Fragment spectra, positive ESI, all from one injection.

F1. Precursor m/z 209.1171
55.0546:453 "C4H7+"
57.0702:930 "C4H9+"
59.0496:311 "C3H7O+"
67.0546:313 "C5H7+"
69.0701:399 "C5H9+"
81.0700:292 "C6H9+"
83.0492:358 "C5H7O+"
83.0856:793 "C6H11+"
85.1014:938 "C6H13+"
93.0699:398 "C7H9+"
95.0856:1000 "C7H11+"
97.0649:271 "C6H9O+"
107.0856:856 "C8H11+"
109.1013:577 "C8H13+"
111.0803:443 "C7H11O+"
121.1013:313 "C9H13+"
125.0962:859 "C8H13O+"
135.1170:814 "C10H15+"
153.1277:822 "C10H17O+"
167.1433:282
195.1741:361
209.1171:375 "C12H17O3+ (precursor)"
Assignment: The ion is C12H17O3+.

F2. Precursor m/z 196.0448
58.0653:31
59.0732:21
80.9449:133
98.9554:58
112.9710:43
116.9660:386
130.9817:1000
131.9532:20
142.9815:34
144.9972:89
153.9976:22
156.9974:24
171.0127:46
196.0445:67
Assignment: Not annotated.

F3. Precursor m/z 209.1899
55.0547:184 "C4H7+"
57.0703:310 "C4H9+"
59.0495:125 "C3H7O+"
67.0546:155 "C5H7+"
69.0701:176 "C5H9+"
79.0546:118 "C6H7+"
81.0703:124 "C6H9+"
83.0494:131 "C5H7O+"
83.0857:323 "C6H11+"
85.1014:355 "C6H13+"
93.0701:184 "C7H9+"
95.0856:412 "C7H11+"
97.0649:113 "C6H9O+"
107.0858:369 "C8H11+"
109.1014:236 "C8H13+"
111.0807:147 "C7H11O+"
121.1014:135 "C9H13+"
125.0963:325 "C8H13O+"
135.1171:327 "C10H15+"
153.1278:324 "C10H17O+"
167.1432:109 "C11H19O+"
209.1903:1000 "C14H25O+ (precursor)"
Assignment: C14H25O+; most likely C14H24O as [M+H]+. No structure assigned.

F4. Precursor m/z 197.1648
55.0546:22 "C4H7+"
55.9347:11
57.0452:53 "C2H5N2+"
57.0702:90 "C4H9+"
58.0654:130 "C3H8N+"
59.0734:75
67.0546:46 "C5H7+"
71.0493:34 "C4H7O+"
71.0856:60 "C5H11+"
81.0450:81 "C4H5N2+"
81.0700:44 "C6H9+"
82.0526:145
91.0541:15 "C7H7+"
95.0604:35 "C5H7N2+"
95.0857:49 "C7H11+"
99.0435:13
116.9664:31
129.0700:13
192.9489:50
194.1177:17
195.1048:15
197.1653:1000 "C11H21N2O+ (precursor)"
Assignment: The ion is C11H21N2O+.
Chance of each structure for C11H20N2O [M+H]+: N-(cyanomethyl)nonanamide, CCCCCCCCC(=O)NCC#N 12%; none of these 88%

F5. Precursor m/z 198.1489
55.0547:335 "C4H7+"
57.0702:360 "C4H9+"
58.0654:466 "C3H8N+"
59.0732:372
67.0544:408 "C5H7+"
69.0701:1000 "C5H9+"
74.0965:495 "C4H12N+"
79.0543:285 "C6H7+"
81.0697:123 "C6H9+"
83.0854:281 "C6H11+"
93.0699:266 "C7H9+"
97.0648:271 "C6H9O+"
100.0757:326 "C5H10NO+"
107.0855:276 "C8H11+"
116.9663:131
129.0697:128
135.1169:495 "C10H15+"
152.1432:405 "C10H18N+"
153.1277:214 "C10H17O+"
192.9480:439
195.1371:129
198.1492:251 "C11H20NO2+ (precursor)"
Assignment: The ion is C11H20NO2+.
Chance of each structure for C11H19NO2 [M+H]+: azacyclododecane-2,12-dione, O=C1CCCCCCCCCC(=O)N1 7%; decanoyl isocyanate, CCCCCCCCCC(=O)N=C=O 4%; none of these 89%

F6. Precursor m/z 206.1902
67.0544:35 "C5H7+"
68.0496:73 "C4H6N+"
69.9601:50
79.0542:36 "C6H7+"
81.0699:36 "C6H9+"
91.0542:55 "C7H7+"
93.0574:341 "C6H7N+•"
95.0492:31
95.0855:26 "C7H11+"
105.0700:38 "C8H9+"
106.0652:122 "C7H8N+"
107.0491:13
107.0729:30
107.0851:13
114.0550:57
119.0857:51 "C9H11+"
133.1014:12
147.0802:12
147.1170:17 "C11H15+"
161.1326:15 "C12H17+"
196.9046:71
206.1905:1000 "C14H24N+ (precursor)"
Assignment: C14H24N+; most likely C14H23N as [M+H]+. No structure assigned.
Chance of each structure for C14H23N [M+H]+: 4-nonylpyridine, CCCCCCCCCc1ccncc1 14%; 3-nonylpyridine, CCCCCCCCCc1cccnc1 7%; 2-nonylpyridine, CCCCCCCCCc1ccccn1 4%; none of these 75%

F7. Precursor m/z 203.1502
69.9322:136
70.0651:1000 "C4H8N+"
88.0869:150 "C3H10N3+"
116.0708:240 "C5H10NO2+"
132.0651:21
158.1283:51 "C7H16N3O+"
172.1079:37
195.0877:26
196.0082:159
196.0446:555
203.1493:193 "C8H19N4O2+ (precursor)"
Assignment: C8H19N4O2+; most likely C8H18N4O2 as [M+H]+. No structure assigned.
Chance of each structure for C8H18N4O2 [M+H]+: Symmetric dimethylarginine, CN=C(NC)NCCCC(N)C(=O)O 28%; C[N+](C)=C(N)NCCCC(N)C(=O)[O-] 9%; none of these 63%

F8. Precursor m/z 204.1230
60.0811:214 "C3H10N+"
85.0285:948 "C4H5O2+"
144.1021:37
145.0496:319 "C6H9O4+"
149.0234:83
194.9434:31
195.9118:20
195.9966:21
204.1232:1000 "C9H18NO4+ (precursor)"
Assignment: The ion is C9H18NO4+.

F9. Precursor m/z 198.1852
55.0545:107 "C4H7+"
57.0702:81 "C4H9+"
58.0653:68 "C3H8N+"
59.0732:25
67.0544:21 "C5H7+"
69.0700:115 "C5H9+"
74.0965:79 "C4H12N+"
79.0542:26 "C6H7+"
81.0699:28 "C6H9+"
83.0855:83 "C6H11+"
93.0700:12 "C7H9+"
95.0856:12 "C7H11+"
97.1013:19 "C7H13+"
100.0756:20 "C5H10NO+"
107.0855:11 "C8H11+"
128.0619:12
129.0699:32
143.0857:45
193.9468:17
194.1174:32
195.1388:23
198.1853:1000 "C12H24NO+ (precursor)"
Assignment: The ion is C12H24NO+.
Chance of each structure: Azacyclotridecan-2-one, O=C1CCCCCCCCCCCN1 as [M+H]+ 31%; 12-Aminododecanoic acid, NCCCCCCCCCCCC(=O)O as [M+H-H2O]+ 4%; none of these 65%

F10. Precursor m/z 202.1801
55.0545:379 "C4H7+"
57.0701:30 "C4H9+"
59.0492:31 "C3H7O+"
62.0602:415 "C2H8NO+"
69.9244:53
69.9593:31
84.0522:45
84.0806:144 "C5H10N+"
85.0645:177 "C5H9O+"
101.0595:142
102.0628:53
102.0912:1000 "C5H12NO+"
111.0435:67
112.0475:96
129.0537:30
130.0580:41
192.9477:60
194.1172:69
195.0869:96
195.9118:105
195.9954:166
202.1800:815 "C11H24NO2+ (precursor)"
Assignment: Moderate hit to 4-Hydroxy-1-(2-hydroxyethyl)-2,2,6,6-tetramethylpiperidine, CC1(C)CC(O)CC(C)(C)N1CCO; C11H23NO2 as [M+H]+. The formula is firmer than the structure.

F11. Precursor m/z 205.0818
56.0497:75 "C3H6N+"
76.0392:229 "C2H6NO2+"
84.0443:1000 "C4H6NO+"
96.0442:28 "C5H6NO+"
114.0547:33 "C5H8NO2+"
130.0497:308 "C5H8NO3+"
142.0497:281 "C6H8NO3+"
188.0551:88 "C7H10NO5+"
194.1576:40
Assignment: Level 2: Glutamylglycine | C7H12N2O5 | [M+H]+ | O=C(O)CNC(=O)CCC(N)C(=O)O.

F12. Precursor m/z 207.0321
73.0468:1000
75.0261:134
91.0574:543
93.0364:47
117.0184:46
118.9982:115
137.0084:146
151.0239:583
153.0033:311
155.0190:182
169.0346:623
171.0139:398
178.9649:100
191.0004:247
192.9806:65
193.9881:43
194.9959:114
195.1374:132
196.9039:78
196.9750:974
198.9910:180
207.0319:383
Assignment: No confident match or formula.

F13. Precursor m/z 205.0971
74.0238:20 "C2H4NO2+"
117.0701:25 "C9H9+"
118.0653:435 "C8H8N+ (*c1c[nH]c2ccccc12)"
130.0653:34 "C9H8N+ indolylmethyl (quinolinium)"
132.0810:118 "C9H10N+ (*Cc1c[nH]c2ccccc12)"
142.0655:44 "C10H8N+"
143.0733:47
144.0811:254 "C10H10N+"
146.0602:1000 "C9H8NO+"
159.0920:85 "C10H11N2+ tryptophan immonium"
170.0603:98 "C11H8NO+"
188.0709:122 "C11H10NO2+"
Assignment: Putatively Tryptophan (C11H12N2O2, [M+H]+): c12ccccc1[nH]cc2CC(N)C(=O)O.

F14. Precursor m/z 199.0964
55.0547:82 "C4H7+"
58.0656:195
69.0450:116
69.0702:192 "C5H9+"
71.0493:437 "C4H7O+"
74.0966:332
75.0263:208
79.0542:105 "C6H7+"
80.9454:94
81.0336:200 "C5H5O+"
93.0369:167
93.0703:168 "C7H9+"
95.0494:184 "C6H7O+"
99.0444:1000 "C5H7O2+"
105.0339:84 "C7H5O+"
116.9662:104
135.0807:202 "C9H11O+"
176.9336:250
193.9480:182
194.1180:344
195.0130:75
195.9971:80
Assignment: The ion is C10H15O4+.

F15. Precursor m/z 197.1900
55.0546:602 "C4H7+"
57.0338:132 "C3H5O+"
57.0702:1000 "C4H9+"
67.0544:850 "C5H7+"
69.0700:495 "C5H9+"
71.0492:680 "C4H7O+"
71.0856:438 "C5H11+"
72.9373:202
79.0545:152 "C6H7+"
81.0700:790 "C6H9+"
83.0856:156 "C6H11+"
91.0542:202
93.0697:149 "C7H9+"
95.0489:170
95.0858:888 "C7H11+"
109.1012:352 "C8H13+"
129.0701:135
194.1177:138
195.1041:159
195.1379:237
195.1745:160
197.1902:130 "C13H25O+ (precursor)"
Assignment: C13H25O+; most likely C13H24O as [M+H]+. No structure assigned.

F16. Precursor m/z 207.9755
78.9497:72
102.0465:110 "C8H6+•"
107.0490:14
114.9711:202
128.0495:42 "C9H6N+"
129.0575:563 "C9H7N+•"
142.9661:149
161.0476:34
194.1180:15
195.1039:14
197.9037:39
198.9011:18
203.9382:13
207.9759:1000 "C9H7BrN+ (precursor)"
Assignment: C9H7BrN+; most likely C9H6BrN as [M+H]+. No structure assigned.
Chance of each structure for C9H6BrN [M+H]+: 6-bromoquinoline, Brc1ccc2ncccc2c1 12%; 6-bromoisoquinoline, Brc1ccc2cnccc2c1 7%; 5-bromoisoquinoline, Brc1cccc2cnccc12 4%; 3-bromoquinoline, Brc1cnc2ccccc2c1 3%; 7-bromoisoquinoline, Brc1ccc2ccncc2c1 3%; none of these 71%

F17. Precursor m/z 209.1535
55.0546:401 "C4H7+"
67.0544:642 "C5H7+"
69.0700:385 "C5H9+"
71.0492:230 "C4H7O+"
79.0543:902 "C6H7+"
81.0335:1000 "C5H5O+"
81.0699:744 "C6H9+"
83.0492:554 "C5H7O+"
83.0856:236 "C6H11+"
91.0543:583 "C7H7+"
93.0700:681 "C7H9+"
95.0492:328 "C6H7O+"
95.0856:396 "C7H11+"
97.0646:237 "C6H9O+"
105.0700:446 "C8H9+"
107.0856:466 "C8H11+"
116.9664:316
131.0854:305 "C10H11+"
133.1013:265 "C10H13+"
144.9608:267
195.1741:256
209.1534:377 "C13H21O2+ (precursor)"
Assignment: The ion is C13H21O2+.

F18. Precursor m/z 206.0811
68.0496:77
70.0488:55
80.9449:50
91.0541:155 "C7H7+"
114.0545:71
115.0538:179 "C9H7+"
117.0572:90
118.0651:1000 "C8H8N+ (*c1c[nH]c2ccccc12)"
130.0650:985 "C9H8N+ indolylmethyl (quinolinium)"
132.0806:196 "C9H10N+ (*Cc1c[nH]c2ccccc12)"
142.0648:112 "C10H8N+"
143.0729:55
144.0805:98 "C10H10N+"
146.0601:328 "C9H8NO+"
147.0802:98
160.0750:373 "C10H10NO+"
170.0603:334 "C11H8NO+"
188.0704:392 "C11H10NO2+"
195.9078:73
196.0898:36
196.9041:812
206.0808:183 "C11H12NO3+ (precursor)"
Assignment: Indolelactic acid, C11H11NO3, [M+H]+, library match (level 2). SMILES O=C(O)C(O)Cc1c[nH]c2ccccc12.

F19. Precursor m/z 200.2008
53.0391:21
55.0546:515 "C4H7+"
57.0702:161 "C4H9+"
59.0494:41 "C3H7O+"
67.0544:15
69.0701:51 "C5H9+"
71.0492:21 "C4H7O+"
71.0856:49 "C5H11+"
74.0601:67 "C3H8NO+"
83.0492:173 "C5H7O+"
88.0757:276 "C4H10NO+"
101.0597:291
102.0914:143 "C5H12NO+"
111.0441:304
116.1069:40 "C6H14NO+"
129.0547:180
147.0648:42
183.1018:23
195.1025:58
195.1382:29
195.1748:52
200.2010:1000 "C12H26NO+ (precursor)"
Assignment: C12H26NO+; most likely C12H25NO as [M+H]+. No structure assigned.
Chance of each structure for C12H25NO [M+H]+: Dodecanamide, CCCCCCCCCCCC(N)=O 40%; none of these 60%

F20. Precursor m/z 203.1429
55.0545:88 "C4H7+"
67.0544:279 "C5H7+"
79.0543:298 "C6H7+"
81.0700:256 "C6H9+"
91.0543:530 "C7H7+"
93.0698:214 "C7H9+"
95.0855:178 "C7H11+"
105.0699:341 "C8H9+"
107.0854:128 "C8H11+"
117.0696:145 "C9H9+"
119.0856:419 "C9H11+"
129.0698:126 "C10H9+"
131.0851:102 "C10H11+"
133.1015:175 "C10H13+"
135.0805:77 "C9H11O+"
143.0856:172 "C11H11+"
147.1169:133 "C11H15+"
175.1480:107 "C13H19+"
185.1324:267 "C14H17+"
195.1379:94
195.1747:127
203.1431:1000 "C14H19O+ (precursor)"
Assignment: The ion is C14H19O+.

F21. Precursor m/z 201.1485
53.0388:25
55.0546:1000 "C4H7+"
59.0494:83 "C3H7O+"
70.0884:20
83.0491:286 "C5H7O+"
101.0597:579 "C5H9O2+"
111.0441:519
113.9636:23
129.0545:375 "C6H9O3+"
147.0650:101
183.1017:36
195.1382:104
196.9319:46
Assignment: The ion is C11H21O3+. Likely class: Fatty Acyls.

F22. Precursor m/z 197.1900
55.0546:492 "C4H7+"
57.0703:798 "C4H9+"
67.0544:542 "C5H7+"
69.0700:404 "C5H9+"
71.0493:249 "C4H7O+"
71.0858:195 "C5H11+"
79.0542:178 "C6H7+"
81.0335:123
81.0700:896 "C6H9+"
83.0855:399 "C6H11+"
85.0283:117
85.0647:112 "C5H9O+"
86.0602:333
91.0542:132
93.0700:184 "C7H9+"
95.0855:1000 "C7H11+"
97.1013:172 "C7H13+"
105.0698:112
109.1015:299 "C8H13+"
123.1167:105 "C9H15+"
195.1379:187
195.1743:97
Assignment: The ion is C13H25O+.

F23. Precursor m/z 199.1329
55.0545:58 "C4H7+"
67.0543:140 "C5H7+"
69.0699:171 "C5H9+"
71.0491:30
71.0856:1000 "C5H11+"
74.0963:296
79.0542:113 "C6H7+"
81.0698:63 "C6H9+"
83.0492:120 "C5H7O+"
93.0696:156 "C7H9+"
95.0854:62 "C7H11+"
99.0805:762 "C6H11O+"
100.0755:39
111.0442:57 "C6H7O2+"
135.1165:75 "C10H15+"
139.1120:320 "C9H15O+"
176.9326:203
193.9479:48
194.1176:69
195.9962:48
196.0910:48
199.1328:125 "C11H19O3+ (precursor)"
Assignment: The ion is C11H19O3+.

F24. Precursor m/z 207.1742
55.0546:344 "C4H7+"
67.0545:1000 "C5H7+"
69.0702:325 "C5H9+"
79.0543:492 "C6H7+"
81.0700:920 "C6H9+"
91.0545:571 "C7H7+"
93.0699:500 "C7H9+"
95.0493:232 "C6H7O+"
95.0859:912 "C7H11+"
105.0702:370 "C8H9+"
107.0855:351 "C8H11+"
109.1013:476 "C8H13+"
119.0856:435 "C9H11+"
121.1012:198 "C9H13+"
133.1015:312 "C10H13+"
147.1171:216 "C11H15+"
189.1633:432 "C14H21+"
195.0872:864
195.1037:664
195.1385:269
195.1746:449
207.1745:652 "C14H23O+ (precursor)"
Assignment: The ion is C14H23O+.

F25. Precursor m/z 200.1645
55.0546:1000 "C4H7+"
57.0577:28
57.0703:46 "C4H9+"
59.0494:92 "C3H7O+"
69.0702:37
72.0444:76 "C3H6NO+"
79.0542:27
81.0699:28
83.0492:336 "C5H7O+"
95.0854:28
98.0601:28
101.0598:517 "C5H9O2+"
111.0442:550
129.0546:325
145.1013:47
147.0652:91
173.0956:62
183.1015:50
195.1027:33
195.1379:133
195.1743:107
200.1647:119 "C11H22NO2+ (precursor)"
Assignment: The ion is C11H22NO2+.
